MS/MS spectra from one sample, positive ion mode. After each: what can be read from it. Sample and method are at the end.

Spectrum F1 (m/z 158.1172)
strong (>30%): 158.1172 [C8H16NO2+ (precursor)]
medium (5-30%): 55.9346 95.0853 [C7H11+ loss of CH5NO2] 97.0646 [C6H9O+ loss of C2H7NO] 99.0438 [C5H7O2+ loss of C3H9N] 125.0023 128.9504 140.1066 [C8H14NO+ loss of H2O] 144.0566 146.9609
Ion formula C8H16NO2+; adduct and structure open. Confidence 0.99. Eluted at 1.7 min.

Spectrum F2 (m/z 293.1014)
strong (>30%): 257.0803 [C15H13O4+ loss of 2 H2O] 275.0907 [C15H15O5+ loss of H2O]
medium (5-30%): 201.0904 [C13H13O2+ loss of C2H4O4] 209.0186 213.0902 [C14H13O2+ loss of CH4O4] 229.0863 [C14H13O3+ loss of CH2O2 + H2O] 239.0690 [C15H11O3+ loss of 3 H2O] 258.0837
weak (<5%): 231.1006 [C14H15O3+ loss of CH2O3] 293.1024 [C15H17O6+ (precursor)]
Tentative: Altenuene (C15H16O6, [M+H]+), c12c(O)cc(OC)cc1C1=CC(O)C(O)CC1(C)OC2=O, or a close isomer. Eluted at 1.7 min.

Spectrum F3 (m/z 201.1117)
strong (>30%): 165.0907 [C10H13O2+ loss of 2 H2O] 183.1013 [C10H15O3+ loss of H2O] 201.1119 [C10H17O4+ (precursor)]
medium (5-30%): 79.0541 [C6H7+] 93.0697 [C7H9+] 109.1010 [C8H13+ loss of C2H4O4] 119.0853 [C9H11+ loss of CH6O4] 121.1009 137.0958 [C9H13O+ loss of CH2O2 + H2O] 147.0801 [C10H11O+ loss of 3 H2O]
Ion formula C10H17O4+; adduct and structure open. Confidence 1.00. Eluted at 1.7 min.

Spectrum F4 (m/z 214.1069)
strong (>30%): 172.0964 [C8H14NO3+ loss of C2H2O]
medium (5-30%): 57.0701 [C4H9+] 85.0646 [C5H9O+] 86.0962 [C5H12N+] 151.0727 155.0699 [C8H11O3+ loss of C2H5NO] 168.1015 [C9H14NO2+ loss of CH2O2] 196.0964 [C10H14NO3+ loss of H2O] 214.1069 [C10H16NO4+ (precursor)]
weak (<5%): 173.1000
Ion C10H16NO4+, likely [M+H]+ of C10H15NO4; structure open. Confidence 0.78. Eluted at 1.7 min.

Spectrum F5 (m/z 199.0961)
strong (>30%): 153.0907 [C9H13O2+ loss of CH2O2] 157.0492 [C7H9O4+ loss of C3H6] 181.0856 [C10H13O3+ loss of H2O] 199.0961 [C10H15O4+ (precursor)]
medium (5-30%): 125.0231 [C6H5O3+ loss of C4H10O] 125.0595 [C7H9O2+ loss of C3H6O2] 139.0387 [C7H7O3+ loss of C3H8O] 142.0496 163.0750 [C10H11O2+ loss of 2 H2O] 180.1016
Ion C10H15O4+, likely [M+H]+ of C10H14O4; structure open. Confidence 0.99. Eluted at 1.7 min.

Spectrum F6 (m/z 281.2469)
strong (>30%): 69.0698 [C5H9+] 81.0697 [C6H9+] 83.0853 [C6H11+] 95.0854 [C7H11+] 97.1010 [C7H13+] 109.1009 [C8H13+] 111.1166 [C8H15+] 245.2257 [C18H29+ loss of 2 H2O] 258.0905 263.2363 [C18H31O+ loss of H2O]
Ion formula C18H33O2+; adduct and structure open. Confidence 1.00. Eluted at 1.7 min.

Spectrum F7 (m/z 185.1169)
strong (>30%): 81.0697 [C6H9+] 121.1009 123.1165 [C9H15+ loss of CH2O3] 167.1062 [C10H15O2+ loss of H2O] 185.1167 [C10H17O3+ (precursor)]
medium (5-30%): 57.0700 [C4H9+] 67.0542 [C5H7+] 84.9595 93.0697 [C7H9+ loss of C3H8O3] 149.0957 [C10H13O+ loss of 2 H2O]
Ion C10H17O3+, likely [M+H]+ of C10H16O3; structure open. Confidence 0.93. Eluted at 1.7 min.

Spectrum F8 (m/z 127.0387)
strong (>30%): 81.0333 [C5H5O+ loss of CH2O2] 109.0282 [C6H5O2+ loss of H2O] 127.0387 [C6H7O3+ (precursor)]
medium (5-30%): 53.0388 [C4H5+ loss of C2H2O3] 81.0697 82.0649 85.0281 [C4H5O2+ loss of C2H2O] 85.0508 99.0438 [C5H7O2+ loss of CO] 109.0646
Ion formula C6H7O3+; adduct and structure open. Confidence 1.00. Eluted at 1.8 min.

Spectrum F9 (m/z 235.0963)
strong (>30%): 189.0906 [C12H13O2+ loss of CH2O2] 191.0696 [C11H11O3+ loss of C2H4O] 217.0851 [C13H13O3+ loss of H2O] 235.0960 [C13H15O4+ (precursor)]
medium (5-30%): 161.0959 [C11H13O+ loss of C2H2O3] 175.0746 [C11H11O2+ loss of C2H4O2] 193.0491 [C10H9O4+ loss of C3H6] 203.9967 207.0648 [C11H11O4+ loss of C2H4] 217.0524
Ion formula C13H15O4+; adduct and structure open. Confidence 1.00. Eluted at 1.8 min.

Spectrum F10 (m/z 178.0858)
strong (>30%): 160.0752 [C10H10NO+ loss of H2O]
medium (5-30%): 118.0648 [C8H8N+ loss of C2H4O2] 119.0488 [C8H7O+ loss of C2H5NO] 120.0441 [C7H6NO+ loss of C3H6O] 132.0441 [C8H6NO+ loss of C2H6O] 132.0804 [C9H10N+ loss of CH2O2] 161.0591 [C10H9O2+ loss of NH3] 161.0785 178.0857 [C10H12NO2+ (precursor)]
weak (<5%): 142.0647
Ion formula C10H12NO2+; adduct and structure open. Confidence 1.00. Eluted at 1.8 min.

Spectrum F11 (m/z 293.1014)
strong (>30%): 257.0802 [C15H13O4+ loss of 2 H2O] 275.0907 [C15H15O5+ loss of H2O]
medium (5-30%): 201.0905 [C13H13O2+ loss of C2H4O4] 229.0865 258.0832 293.1020 [C15H17O6+ (precursor)]
weak (<5%): 211.0746 [C14H11O2+ loss of CH6O4] 213.0904 [C14H13O2+ loss of CH4O4] 231.1011 [C14H15O3+ loss of CH2O3] 239.0699 [C15H11O3+ loss of 3 H2O]
Formula C15H16O6, ion [M+H]+. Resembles Altenuene (COc1cc(O)c2c(c1)C1=CC(O)C(O)CC1(C)OC2=O) but not peak for peak; possibly an isomer. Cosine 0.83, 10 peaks. Eluted at 1.9 min.

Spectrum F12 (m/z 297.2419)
strong (>30%): 71.0854 [C5H11+] 81.0697 [C6H9+] 95.0854 [C7H11+] 99.0803 [C6H11O+] 205.0801 232.9277 237.1061 250.9378 256.2622 279.2311 [C18H31O2+ loss of H2O]
Ion formula C18H33O3+; adduct and structure open. Confidence 1.00. Eluted at 1.9 min.

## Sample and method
Source: Alternaria
Instrument: Q Exactive
Sample metadata: time: 3 weeks; extract: ethyl acetate; material: fungal culture extract; method: C18 reverse phase, positive ESI, Q Exactive
Study: Chemical and Genetic Fungal Diversity
